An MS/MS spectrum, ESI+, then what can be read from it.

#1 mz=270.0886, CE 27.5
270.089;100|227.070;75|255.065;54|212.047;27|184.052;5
No confident match or formula.

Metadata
Source given for the study: Forsythia viridissima
Mass spectrometer: Q Exactive
Project: Reference metabolome of Forsythia viridissima, several tissues, redundant spectra removed
